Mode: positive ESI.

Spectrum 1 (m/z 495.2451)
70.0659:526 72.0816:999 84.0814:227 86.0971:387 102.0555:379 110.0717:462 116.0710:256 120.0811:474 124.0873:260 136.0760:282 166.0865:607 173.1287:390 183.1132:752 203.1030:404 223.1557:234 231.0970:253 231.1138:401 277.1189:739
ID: C23H35N4O8+; most likely C23H34N4O8 as [M+H]+. No structure assigned. Confidence 0.97. Elutes at 8.9 min.
Structure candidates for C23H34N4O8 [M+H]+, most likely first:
  19% CC(C)C(N)C(=O)NC(C(=O)NC(CCC(=O)O)C(=O)NC(Cc1ccccc1)C(=O)O)C(C)O (in silico)
  81% not listed
Peaks:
  70.0659 C4H8N+
  72.0816 C4H10N+
  84.0814 C5H10N+
  86.0971 C5H12N+
  102.0555 C4H8NO2+
  110.0717 C5H8N3+
  116.0710 C5H10NO2+
  120.0811 C8H10N+
  124.0873 C6H10N3+
  136.0760 C8H10NO+
  166.0865 C9H12NO2+
  173.1287 C8H17N2O2+
  183.1132 C9H15N2O2+
  203.1030 C8H15N2O4+
  231.1138 C13H15N2O2+
  277.1189 C14H17N2O4+

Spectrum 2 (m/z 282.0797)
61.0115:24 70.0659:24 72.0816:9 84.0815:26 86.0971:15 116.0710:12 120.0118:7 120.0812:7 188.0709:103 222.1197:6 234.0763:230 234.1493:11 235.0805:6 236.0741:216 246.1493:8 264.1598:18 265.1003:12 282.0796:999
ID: Tentative composition C13H16NO4S+. Confidence 0.58. Elutes at 8.9 min.
Peaks:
  61.0115 C2H5S+
  70.0659 C4H8N+
  84.0815 C5H10N+
  86.0971 C5H12N+
  116.0710 C5H10NO2+
  188.0709 C11H10NO2+
  234.0763 C12H12NO4+
  236.0741 C12H14NO2S+
  282.0796 C13H16NO4S+ precursor

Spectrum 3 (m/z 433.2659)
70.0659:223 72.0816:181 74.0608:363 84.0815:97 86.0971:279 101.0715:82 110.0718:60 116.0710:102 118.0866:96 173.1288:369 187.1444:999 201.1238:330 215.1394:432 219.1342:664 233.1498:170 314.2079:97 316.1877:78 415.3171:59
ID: C19H37N4O7+; most likely C19H36N4O7 as [M+H]+. No structure assigned. Confidence 0.95. Elutes at 8.9 min.
Peaks:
  70.0659 C4H8N+
  72.0816 C4H10N+
  74.0608 C3H8NO+
  84.0815 C5H10N+
  86.0971 C5H12N+
  101.0715 C4H9N2O+
  110.0718 C5H8N3+
  116.0710 C5H10NO2+
  118.0866 C5H12NO2+
  173.1288 C8H17N2O2+
  187.1444 C9H19N2O2+
  201.1238 C9H17N2O3+
  215.1394 C10H19N2O3+
  219.1342 C9H19N2O4+
  233.1498 C10H21N2O4+
  314.2079 C15H28N3O4+
  316.1877 C14H26N3O5+

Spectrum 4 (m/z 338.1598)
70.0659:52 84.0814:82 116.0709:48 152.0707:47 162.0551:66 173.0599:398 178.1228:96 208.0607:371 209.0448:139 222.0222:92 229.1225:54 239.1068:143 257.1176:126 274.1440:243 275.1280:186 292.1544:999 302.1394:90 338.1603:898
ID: C17H24NO6+; most likely C17H23NO6 as [M+H]+. No structure assigned. Confidence 0.88. Elutes at 9.2 min.
Peaks:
  70.0659 C4H8N+
  84.0814 C5H10N+
  116.0709 C5H10NO2+
  152.0707 C8H10NO2+
  162.0551 C9H8NO2+
  173.0599 C11H9O2+
  178.1228 C11H16NO+
  208.0607 C10H10NO4+
  209.0448 C10H9O5+
  229.1225 C15H17O2+
  239.1068 C16H15O2+
  257.1176 C16H17O3+
  274.1440 C16H20NO3+
  275.1280 C16H19O4+
  292.1544 C16H22NO4+
  302.1394 C17H20NO4+
  338.1603 C17H24NO6+ precursor

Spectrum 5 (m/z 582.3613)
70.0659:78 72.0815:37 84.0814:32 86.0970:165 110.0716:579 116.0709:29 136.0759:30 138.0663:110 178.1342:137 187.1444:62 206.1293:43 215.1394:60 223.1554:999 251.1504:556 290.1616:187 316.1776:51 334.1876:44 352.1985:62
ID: C27H48N7O7+; most likely C27H47N7O7 as [M+H]+. No structure assigned. Confidence 0.92. Elutes at 8.8 min.
Peaks:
  70.0659 C4H8N+
  86.0970 C5H12N+
  110.0716 C5H8N3+
  138.0663 C6H8N3O+
  178.1342 C10H16N3+
  187.1444 C9H19N2O2+
  206.1293 C11H16N3O+
  215.1394 C10H19N2O3+
  352.1985 C16H26N5O4+

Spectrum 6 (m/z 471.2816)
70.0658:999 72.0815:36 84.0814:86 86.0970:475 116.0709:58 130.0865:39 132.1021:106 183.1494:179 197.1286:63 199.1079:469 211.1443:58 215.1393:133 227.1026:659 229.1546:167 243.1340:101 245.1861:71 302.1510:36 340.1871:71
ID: C22H39N4O7+; most likely C22H38N4O7 as [M+H]+. No structure assigned. Confidence 0.99. Elutes at 9.4 min.
Peaks:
  70.0658 C4H8N+
  84.0814 C5H10N+
  86.0970 C5H12N+
  116.0709 C5H10NO2+
  132.1021 C6H14NO2+
  183.1494 C10H19N2O+
  197.1286 C10H17N2O2+
  199.1079 C9H15N2O3+
  211.1443 C11H19N2O2+
  215.1393 C10H19N2O3+
  227.1026 C10H15N2O4+
  229.1546 C11H21N2O3+
  243.1340 C11H19N2O4+
  245.1861 C12H25N2O3+
  340.1871 C16H26N3O5+

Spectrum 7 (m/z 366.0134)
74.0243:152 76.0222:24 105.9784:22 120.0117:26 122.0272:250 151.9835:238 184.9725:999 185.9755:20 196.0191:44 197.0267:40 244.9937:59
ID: The ion is best explained as C15H13ClN3O2S2+. Elutes at 9.3 min.
Peaks:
  74.0243 C2H4NO2+
  122.0272 C3H8NO2S+
  151.9835 C3H6NO2S2+
  184.9725 C7H5O2S2+
  196.0191 C7H6N3O2S+
  244.9937 C12H6ClN2S+

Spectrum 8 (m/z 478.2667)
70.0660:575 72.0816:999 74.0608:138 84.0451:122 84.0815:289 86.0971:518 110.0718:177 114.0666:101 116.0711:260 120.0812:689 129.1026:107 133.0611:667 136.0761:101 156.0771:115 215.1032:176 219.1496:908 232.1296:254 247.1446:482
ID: C23H36N5O6+; most likely C23H35N5O6 as [M+H]+. No structure assigned. Confidence 0.99. Elutes at 8.9 min.
Structure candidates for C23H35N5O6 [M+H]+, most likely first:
  10% CC(C)C(NC(=O)C(N)Cc1ccccc1)C(=O)NC(C(=O)NC(CC(N)=O)C(=O)O)C(C)C (in silico)
  90% not listed
Peaks:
  70.0660 C4H8N+
  72.0816 C4H10N+
  74.0608 C3H8NO+
  84.0451 C4H6NO+
  84.0815 C5H10N+
  86.0971 C5H12N+
  110.0718 C5H8N3+
  114.0666 C4H8N3O+
  116.0711 C5H10NO2+
  120.0812 C8H10N+
  129.1026 C6H13N2O+
  133.0611 C4H9N2O3+
  136.0761 C8H10NO+
  156.0771 C6H10N3O2+
  215.1032 C9H15N2O4+
  219.1496 C13H19N2O+
  232.1296 C9H18N3O4+
  247.1446 C14H19N2O2+

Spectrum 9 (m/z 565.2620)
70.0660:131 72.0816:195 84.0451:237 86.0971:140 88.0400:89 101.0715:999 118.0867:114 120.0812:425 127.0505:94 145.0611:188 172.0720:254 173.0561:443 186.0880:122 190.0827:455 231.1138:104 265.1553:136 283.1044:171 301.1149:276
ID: Ion formula C25H37N6O9+; adduct and structure open. Class: Polypeptides. Confidence 1.00. Elutes at 9.2 min.
Peaks:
  70.0660 C4H8N+
  72.0816 C4H10N+
  84.0451 C4H6NO+
  86.0971 C5H12N+
  88.0400 C3H6NO2+
  101.0715 C4H9N2O+
  118.0867 C5H12NO2+
  120.0812 C8H10N+
  127.0505 C5H7N2O2+
  145.0611 C5H9N2O3+
  172.0720 C6H10N3O3+
  173.0561 C6H9N2O4+
  186.0880 C7H12N3O3+
  190.0827 C6H12N3O4+
  231.1138 C13H15N2O2+
  265.1553 C14H21N2O3+
  301.1149 C11H17N4O6+

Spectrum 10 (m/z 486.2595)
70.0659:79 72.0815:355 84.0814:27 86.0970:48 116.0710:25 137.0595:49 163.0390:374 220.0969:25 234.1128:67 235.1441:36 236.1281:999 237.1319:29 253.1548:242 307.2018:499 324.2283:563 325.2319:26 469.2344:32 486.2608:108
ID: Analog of Di-caffeoyl-spermidine (O=C(C=Cc1ccc(O)c(O)c1)NCCCCNCCCNC(=O)C=Cc1ccc(O)c(O)c1); mass difference +16.0313, +CH4. Ion C26H36N3O6+, neutral C26H35N3O6. The formula is firmer than the structure. Elutes at 9.1 min.
Peaks:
  163.0390 C9H7O3+
  220.0969 C12H14NO3+
  234.1128 C13H16NO3+
  236.1281 C13H18NO3+
  307.2018 C17H27N2O3+
  324.2283 C17H30N3O3+
  486.2608 C26H36N3O6+ precursor

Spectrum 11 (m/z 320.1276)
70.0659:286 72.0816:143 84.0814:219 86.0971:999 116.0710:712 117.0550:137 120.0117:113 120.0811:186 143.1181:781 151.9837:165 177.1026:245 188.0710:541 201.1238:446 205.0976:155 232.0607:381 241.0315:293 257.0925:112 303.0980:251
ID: Formula C12H21N3O5S ([M+H]+), rings plus double bonds: 4. No structure assigned. Elutes at 8.9 min.
Peaks:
  70.0659 C4H8N+
  72.0816 C4H10N+
  84.0814 C5H10N+
  86.0971 C5H12N+
  116.0710 C5H10NO2+
  117.0550 C5H9O3+
  120.0117 C3H6NO2S+
  120.0811 C8H10N+
  143.1181 C7H15N2O+
  177.1026 C10H13N2O+
  188.0710 C11H10NO2+
  201.1238 C9H17N2O3+
  205.0976 C11H13N2O2+

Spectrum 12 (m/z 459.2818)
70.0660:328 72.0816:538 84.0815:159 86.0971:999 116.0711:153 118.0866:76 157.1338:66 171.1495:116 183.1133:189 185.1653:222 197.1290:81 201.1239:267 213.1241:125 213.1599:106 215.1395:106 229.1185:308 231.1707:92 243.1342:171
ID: C21H39N4O7+; most likely C21H38N4O7 as [M+H]+. No structure assigned. Class: Polypeptides. Confidence 0.95. Elutes at 9.2 min.
Structure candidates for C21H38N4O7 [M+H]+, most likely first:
  16% CC(C)CC(NC(=O)C(NC(=O)C(N)CCC(=O)O)C(C)C)C(=O)NC(C(=O)O)C(C)C (in silico)
  84% not listed
Peaks:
  70.0660 C4H8N+
  72.0816 C4H10N+
  84.0815 C5H10N+
  86.0971 C5H12N+
  116.0711 C5H10NO2+
  118.0866 C5H12NO2+
  157.1338 C8H17N2O+
  171.1495 C9H19N2O+
  183.1133 C9H15N2O2+
  185.1653 C10H21N2O+
  197.1290 C10H17N2O2+
  201.1239 C9H17N2O3+
  213.1241 C10H17N2O3+
  213.1599 C11H21N2O2+
  215.1395 C10H19N2O3+
  229.1185 C10H17N2O4+
  231.1707 C11H23N2O3+
  243.1342 C11H19N2O4+

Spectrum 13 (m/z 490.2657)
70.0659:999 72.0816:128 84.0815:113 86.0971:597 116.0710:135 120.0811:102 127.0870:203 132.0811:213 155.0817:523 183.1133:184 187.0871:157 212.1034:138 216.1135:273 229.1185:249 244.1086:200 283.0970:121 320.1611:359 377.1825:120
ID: C24H36N5O6+; most likely C24H35N5O6 as [M+H]+. No structure assigned. Class: Polypeptides. Confidence 0.96. Elutes at 9.3 min.
Peaks:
  70.0659 C4H8N+
  72.0816 C4H10N+
  84.0815 C5H10N+
  86.0971 C5H12N+
  116.0710 C5H10NO2+
  120.0811 C8H10N+
  127.0870 C6H11N2O+
  132.0811 C9H10N+
  155.0817 C7H11N2O2+
  183.1133 C9H15N2O2+
  187.0871 C11H11N2O+
  212.1034 C9H14N3O3+
  216.1135 C12H14N3O+
  229.1185 C10H17N2O4+
  244.1086 C13H14N3O2+
  283.0970 C17H15O4+
  320.1611 C16H22N3O4+
  377.1825 C18H25N4O5+

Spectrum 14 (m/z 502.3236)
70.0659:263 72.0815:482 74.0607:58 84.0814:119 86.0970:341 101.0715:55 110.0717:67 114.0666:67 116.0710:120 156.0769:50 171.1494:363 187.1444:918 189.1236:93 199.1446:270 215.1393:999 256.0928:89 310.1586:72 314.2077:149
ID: C23H44N5O7+; most likely C23H43N5O7 as [M+H]+. No structure assigned. Confidence 0.92. Elutes at 9.0 min.
Peaks:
  70.0659 C4H8N+
  72.0815 C4H10N+
  74.0607 C3H8NO+
  84.0814 C5H10N+
  86.0970 C5H12N+
  101.0715 C4H9N2O+
  110.0717 C5H8N3+
  114.0666 C4H8N3O+
  116.0710 C5H10NO2+
  156.0769 C6H10N3O2+
  171.1494 C9H19N2O+
  187.1444 C9H19N2O2+
  189.1236 C8H17N2O3+
  199.1446 C10H19N2O2+
  215.1393 C10H19N2O3+
  256.0928 C10H14N3O5+
  314.2077 C15H28N3O4+

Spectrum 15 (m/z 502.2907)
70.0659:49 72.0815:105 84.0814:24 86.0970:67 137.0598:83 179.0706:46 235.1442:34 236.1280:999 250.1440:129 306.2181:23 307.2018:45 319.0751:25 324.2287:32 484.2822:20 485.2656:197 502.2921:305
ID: C27H40N3O6+; most likely C27H39N3O6 as [M+H]+. No structure assigned. Class: Phenols. Confidence 0.96. Elutes at 9.3 min.
Structure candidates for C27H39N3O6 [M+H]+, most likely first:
  16% COc1cc(CCC(=O)NCCCCNCCCNC(=O)CCc2ccc(O)c(OC)c2)ccc1O (in silico)
  3% COc1ccc(CCC(=O)NCCCCNCCCNC(=O)CCc2ccc(OC)c(O)c2)cc1O (in silico)
  81% not listed
Peaks:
  70.0659 C4H8N+
  72.0815 C4H10N+
  86.0970 C5H12N+
  137.0598 C8H9O2+
  179.0706 C10H11O3+
  236.1280 C13H18NO3+
  250.1440 C14H20NO3+
  307.2018 C17H27N2O3+
  485.2656 C27H37N2O6+
  502.2921 C27H40N3O6+ precursor

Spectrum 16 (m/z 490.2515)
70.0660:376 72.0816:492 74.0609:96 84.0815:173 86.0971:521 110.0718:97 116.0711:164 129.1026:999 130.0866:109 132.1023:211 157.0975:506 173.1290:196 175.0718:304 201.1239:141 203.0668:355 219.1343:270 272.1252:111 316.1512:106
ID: C20H36N5O9+; most likely C20H35N5O9 as [M+H]+. No structure assigned. Confidence 1.00. Elutes at 8.8 min.
Peaks:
  70.0660 C4H8N+
  72.0816 C4H10N+
  74.0609 C3H8NO+
  84.0815 C5H10N+
  86.0971 C5H12N+
  110.0718 C5H8N3+
  116.0711 C5H10NO2+
  129.1026 C6H13N2O+
  130.0866 C6H12NO2+
  132.1023 C6H14NO2+
  157.0975 C7H13N2O2+
  173.1290 C8H17N2O2+
  175.0718 C6H11N2O4+
  201.1239 C9H17N2O3+
  203.0668 C7H11N2O5+
  219.1343 C9H19N2O4+
  272.1252 C11H18N3O5+
  316.1512 C13H22N3O6+

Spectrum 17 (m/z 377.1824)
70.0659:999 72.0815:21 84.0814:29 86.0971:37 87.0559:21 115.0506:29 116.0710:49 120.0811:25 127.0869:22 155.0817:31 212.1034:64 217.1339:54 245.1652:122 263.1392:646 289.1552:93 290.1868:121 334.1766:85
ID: C18H25N4O5+; most likely C18H24N4O5 as [M+H]+. No structure assigned. Confidence 0.94. Elutes at 8.9 min.
Peaks:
  70.0659 C4H8N+
  116.0710 C5H10NO2+
  212.1034 C9H14N3O3+
  217.1339 C13H17N2O+
  245.1652 C15H21N2O+
  263.1392 C14H19N2O3+
  289.1552 C16H21N2O3+
  290.1868 C16H24N3O2+
  334.1766 C17H24N3O4+

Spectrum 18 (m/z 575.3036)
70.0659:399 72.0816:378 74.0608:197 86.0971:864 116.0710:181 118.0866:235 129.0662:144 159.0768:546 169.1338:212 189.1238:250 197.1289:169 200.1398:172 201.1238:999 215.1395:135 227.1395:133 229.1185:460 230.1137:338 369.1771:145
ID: C24H43N6O10+; most likely C24H42N6O10 as [M+H]+. No structure assigned. Confidence 0.98. Elutes at 9.2 min.
Peaks:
  70.0659 C4H8N+
  72.0816 C4H10N+
  74.0608 C3H8NO+
  86.0971 C5H12N+
  116.0710 C5H10NO2+
  118.0866 C5H12NO2+
  129.0662 C5H9N2O2+
  159.0768 C6H11N2O3+
  169.1338 C9H17N2O+
  189.1238 C8H17N2O3+
  197.1289 C10H17N2O2+
  200.1398 C9H18N3O2+
  201.1238 C9H17N2O3+
  215.1395 C10H19N2O3+
  227.1395 C11H19N2O3+
  229.1185 C10H17N2O4+
  230.1137 C9H16N3O4+

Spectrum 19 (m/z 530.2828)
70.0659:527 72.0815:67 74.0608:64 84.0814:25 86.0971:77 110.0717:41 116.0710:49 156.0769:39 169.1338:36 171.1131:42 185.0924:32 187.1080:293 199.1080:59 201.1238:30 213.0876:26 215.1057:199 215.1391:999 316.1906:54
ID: C23H40N5O9+; most likely C23H39N5O9 as [M+H]+. No structure assigned. Confidence 0.94. Elutes at 8.8 min.
Peaks:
  70.0659 C4H8N+
  72.0815 C4H10N+
  74.0608 C3H8NO+
  86.0971 C5H12N+
  110.0717 C5H8N3+
  116.0710 C5H10NO2+
  171.1131 C8H15N2O2+
  187.1080 C8H15N2O3+
  199.1080 C9H15N2O3+
  215.1057 C12H13N3O+•
  215.1391 C10H19N2O3+

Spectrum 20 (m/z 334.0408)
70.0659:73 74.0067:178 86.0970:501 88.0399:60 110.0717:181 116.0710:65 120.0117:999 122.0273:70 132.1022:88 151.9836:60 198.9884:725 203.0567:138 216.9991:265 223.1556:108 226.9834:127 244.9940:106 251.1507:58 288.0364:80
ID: C12H16NO6S2+; most likely C12H15NO6S2 as [M+H]+. No structure assigned. Class: Carboxylic acids and derivatives. Confidence 0.92. Elutes at 9.1 min.
Structure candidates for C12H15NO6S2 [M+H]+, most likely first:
  19% NC(CSSC(Cc1ccc(O)c(O)c1)C(=O)O)C(=O)O (in silico)
  81% not listed
Peaks:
  70.0659 C4H8N+
  74.0067 C2H4NS+
  86.0970 C5H12N+
  88.0399 C3H6NO2+
  116.0710 C5H10NO2+
  120.0117 C3H6NO2S+
  122.0273 C3H8NO2S+
  151.9836 C3H6NO2S2+
  198.9884 C8H7O2S2+
  216.9991 C8H9O3S2+
  226.9834 C9H7O3S2+
  244.9940 C9H9O4S2+
  288.0364 C11H14NO4S2+

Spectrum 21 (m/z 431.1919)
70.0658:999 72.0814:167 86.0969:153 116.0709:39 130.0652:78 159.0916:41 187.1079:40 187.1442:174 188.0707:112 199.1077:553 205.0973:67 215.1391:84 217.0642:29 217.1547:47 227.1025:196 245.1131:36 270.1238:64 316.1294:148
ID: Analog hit: Neogen | CCC(C)C(N)C(=O)NC(CCC(=O)O)C(=O)NC(Cc1c[nH]c2ccccc12)C(=O)O | [M+H]+ | delta -16.0313 | -CH4. That gives C21H26N4O6 ([M+H]+). Treat the relationship as a lead only. Elutes at 9.1 min.
Peaks:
  70.0658 C4H8N+
  86.0969 C5H12N+
  130.0652 C9H8N+
  159.0916 C10H11N2+
  188.0707 C11H10NO2+
  199.1077 C9H15N2O3+
  205.0973 C11H13N2O2+
  215.1391 C10H19N2O3+
  227.1025 C10H15N2O4+
  270.1238 C15H16N3O2+
  316.1294 C16H18N3O4+

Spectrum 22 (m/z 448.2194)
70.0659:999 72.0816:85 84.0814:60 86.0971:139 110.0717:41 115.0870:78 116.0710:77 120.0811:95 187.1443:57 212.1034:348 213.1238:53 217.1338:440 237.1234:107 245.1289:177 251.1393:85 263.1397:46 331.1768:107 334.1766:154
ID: C21H30N5O6+; most likely C21H29N5O6 as [M+H]+. No structure assigned. Class: Polypeptides. Confidence 0.92. Elutes at 8.8 min.
Structure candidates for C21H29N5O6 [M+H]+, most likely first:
  14% CC(NC(=O)C(Cc1ccccc1)NC(=O)C1CCCN1C(=O)C(N)CC(N)=O)C(=O)O (in silico)
  86% not listed
Peaks:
  70.0659 C4H8N+
  72.0816 C4H10N+
  84.0814 C5H10N+
  86.0971 C5H12N+
  110.0717 C5H8N3+
  115.0870 C5H11N2O+
  116.0710 C5H10NO2+
  120.0811 C8H10N+
  187.1443 C9H19N2O2+
  212.1034 C9H14N3O3+
  213.1238 C10H17N2O3+
  217.1338 C13H17N2O+
  237.1234 C12H17N2O3+
  245.1289 C14H17N2O2+
  251.1393 C13H19N2O3+
  263.1397 C14H19N2O3+
  331.1768 C17H23N4O3+
  334.1766 C17H24N3O4+

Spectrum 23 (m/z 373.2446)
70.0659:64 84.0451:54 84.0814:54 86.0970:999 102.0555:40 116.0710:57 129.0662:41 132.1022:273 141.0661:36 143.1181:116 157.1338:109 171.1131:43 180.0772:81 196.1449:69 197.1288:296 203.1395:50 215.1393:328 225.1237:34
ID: C17H33N4O5+; most likely C17H32N4O5 as [M+H]+. No structure assigned. Class: Polypeptides. Confidence 0.93. Elutes at 9.2 min.
Peaks:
  70.0659 C4H8N+
  84.0451 C4H6NO+
  84.0814 C5H10N+
  86.0970 C5H12N+
  102.0555 C4H8NO2+
  116.0710 C5H10NO2+
  129.0662 C5H9N2O2+
  132.1022 C6H14NO2+
  143.1181 C7H15N2O+
  157.1338 C8H17N2O+
  171.1131 C8H15N2O2+
  180.0772 C8H10N3O2+
  196.1449 C10H18N3O+
  197.1288 C10H17N2O2+
  203.1395 C9H19N2O3+
  215.1393 C10H19N2O3+

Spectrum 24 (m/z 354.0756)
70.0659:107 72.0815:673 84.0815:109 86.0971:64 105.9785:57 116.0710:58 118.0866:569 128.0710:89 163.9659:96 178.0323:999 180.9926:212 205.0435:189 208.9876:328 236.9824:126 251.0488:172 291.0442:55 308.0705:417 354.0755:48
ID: C14H16N3O6S+; most likely C14H15N3O6S as [M+H]+. No structure assigned. Class: Carboxylic acids and derivatives. Confidence 0.95. Elutes at 9.0 min.
Peaks:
  70.0659 C4H8N+
  72.0815 C4H10N+
  84.0815 C5H10N+
  105.9785 CNO5+
  116.0710 C5H10NO2+
  128.0710 C6H10NO2+
  163.9659 C3H2NO5S+
  178.0323 C9H8NOS+
  180.9926 C3H5N2O5S+
  205.0435 C10H9N2OS+
  208.9876 C4H5N2O6S+
  251.0488 C11H11N2O3S+
  291.0442 C13H11N2O4S+
  308.0705 C13H14N3O4S+
  354.0755 C14H16N3O6S+ precursor

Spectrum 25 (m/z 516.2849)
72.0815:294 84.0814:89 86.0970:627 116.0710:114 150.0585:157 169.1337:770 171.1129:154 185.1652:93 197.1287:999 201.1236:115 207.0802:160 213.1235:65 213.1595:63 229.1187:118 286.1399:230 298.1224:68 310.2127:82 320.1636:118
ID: C23H42N5O6S+; most likely C23H41N5O6S as [M+H]+. No structure assigned. Class: Polypeptides. Confidence 0.95. Elutes at 9.3 min.
Structure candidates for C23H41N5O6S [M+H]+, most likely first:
  7% CSCCC(NC(=O)CNC(=O)C(CC(C)C)NC(=O)C(NC(=O)C1CCCN1)C(C)C)C(=O)O (in silico)
  3% CCC(C)C(NC(=O)C(NC(=O)C1CCCN1)C(C)C)C(=O)NCC(=O)NC(CCSC)C(=O)O (in silico)
  90% not listed
Peaks:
  72.0815 C4H10N+
  84.0814 C5H10N+
  86.0970 C5H12N+
  116.0710 C5H10NO2+
  150.0585 C5H12NO2S+
  169.1337 C9H17N2O+
  171.1129 C8H15N2O2+
  185.1652 C10H21N2O+
  197.1287 C10H17N2O2+
  201.1236 C9H17N2O3+
  207.0802 C7H15N2O3S+
  213.1235 C10H17N2O3+
  229.1187 C10H17N2O4+
  286.1399 C12H20N3O5+
  298.1224 C13H20N3O3S+
  310.2127 C16H28N3O3+

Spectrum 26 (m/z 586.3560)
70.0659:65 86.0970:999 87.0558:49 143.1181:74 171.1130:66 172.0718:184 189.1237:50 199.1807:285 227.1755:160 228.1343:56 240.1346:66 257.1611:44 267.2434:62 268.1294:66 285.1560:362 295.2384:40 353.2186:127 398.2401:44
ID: C26H48N7O8+; most likely C26H47N7O8 as [M+H]+. No structure assigned. Class: Polypeptides. Confidence 0.98. Elutes at 9.2 min.
Peaks:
  70.0659 C4H8N+
  86.0970 C5H12N+
  87.0558 C3H7N2O+
  143.1181 C7H15N2O+
  171.1130 C8H15N2O2+
  172.0718 C6H10N3O3+
  189.1237 C8H17N2O3+
  199.1807 C11H23N2O+
  227.1755 C12H23N2O2+
  228.1343 C10H18N3O3+
  240.1346 C11H18N3O3+
  257.1611 C11H21N4O3+
  267.2434 C16H31N2O+
  268.1294 C12H18N3O4+
  398.2401 C18H32N5O5+

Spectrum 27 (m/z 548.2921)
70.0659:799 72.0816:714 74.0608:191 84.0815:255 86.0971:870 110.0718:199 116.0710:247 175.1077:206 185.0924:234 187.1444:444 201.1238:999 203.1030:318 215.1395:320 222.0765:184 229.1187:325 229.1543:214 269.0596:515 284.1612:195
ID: C23H42N5O10+; most likely C23H41N5O10 as [M+H]+. No structure assigned. Confidence 0.95. Elutes at 9.1 min.
Peaks:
  70.0659 C4H8N+
  72.0816 C4H10N+
  74.0608 C3H8NO+
  84.0815 C5H10N+
  86.0971 C5H12N+
  110.0718 C5H8N3+
  116.0710 C5H10NO2+
  175.1077 C7H15N2O3+
  185.0924 C8H13N2O3+
  187.1444 C9H19N2O2+
  201.1238 C9H17N2O3+
  203.1030 C8H15N2O4+
  215.1395 C10H19N2O3+
  222.0765 C11H12NO4+
  229.1187 C10H17N2O4+
  284.1612 C13H22N3O4+

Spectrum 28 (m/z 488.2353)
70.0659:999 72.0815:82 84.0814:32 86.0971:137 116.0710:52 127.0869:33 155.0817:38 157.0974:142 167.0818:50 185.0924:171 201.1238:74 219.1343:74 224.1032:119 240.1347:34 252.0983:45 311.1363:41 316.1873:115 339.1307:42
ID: C20H34N5O9+; most likely C20H33N5O9 as [M+H]+. No structure assigned. Confidence 1.00. Elutes at 9.0 min.
Peaks:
  70.0659 C4H8N+
  72.0815 C4H10N+
  86.0971 C5H12N+
  116.0710 C5H10NO2+
  157.0974 C7H13N2O2+
  167.0818 C8H11N2O2+
  185.0924 C8H13N2O3+
  201.1238 C9H17N2O3+
  219.1343 C9H19N2O4+
  224.1032 C10H14N3O3+
  252.0983 C11H14N3O4+
  316.1873 C14H26N3O5+
  339.1307 C14H19N4O6+

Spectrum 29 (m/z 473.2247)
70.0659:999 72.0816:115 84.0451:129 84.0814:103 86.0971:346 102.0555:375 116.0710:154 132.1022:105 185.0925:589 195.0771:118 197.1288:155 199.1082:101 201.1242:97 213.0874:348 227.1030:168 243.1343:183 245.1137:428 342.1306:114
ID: C20H33N4O9+; most likely C20H32N4O9 as [M+H]+. No structure assigned. Confidence 0.98. Elutes at 9.0 min.
Peaks:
  70.0659 C4H8N+
  72.0816 C4H10N+
  84.0451 C4H6NO+
  84.0814 C5H10N+
  86.0971 C5H12N+
  102.0555 C4H8NO2+
  116.0710 C5H10NO2+
  132.1022 C6H14NO2+
  185.0925 C8H13N2O3+
  195.0771 C9H11N2O3+
  197.1288 C10H17N2O2+
  199.1082 C9H15N2O3+
  201.1242 C9H17N2O3+
  213.0874 C9H13N2O4+
  227.1030 C10H15N2O4+
  243.1343 C11H19N2O4+
  245.1137 C10H17N2O5+
  342.1306 C14H20N3O7+

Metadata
Organism or sample type: Mus musculus
Acquired on: Q-Exactive
Study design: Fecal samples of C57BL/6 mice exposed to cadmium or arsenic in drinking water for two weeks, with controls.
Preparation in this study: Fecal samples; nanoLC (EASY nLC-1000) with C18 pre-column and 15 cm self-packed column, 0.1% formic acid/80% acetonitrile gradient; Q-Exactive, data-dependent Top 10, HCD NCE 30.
Material: feces
Method: nanoLC Q-Exactive positive DDA
Medium: drinking water
Strain: C57BL/6
Time: 2 weeks exposure
Data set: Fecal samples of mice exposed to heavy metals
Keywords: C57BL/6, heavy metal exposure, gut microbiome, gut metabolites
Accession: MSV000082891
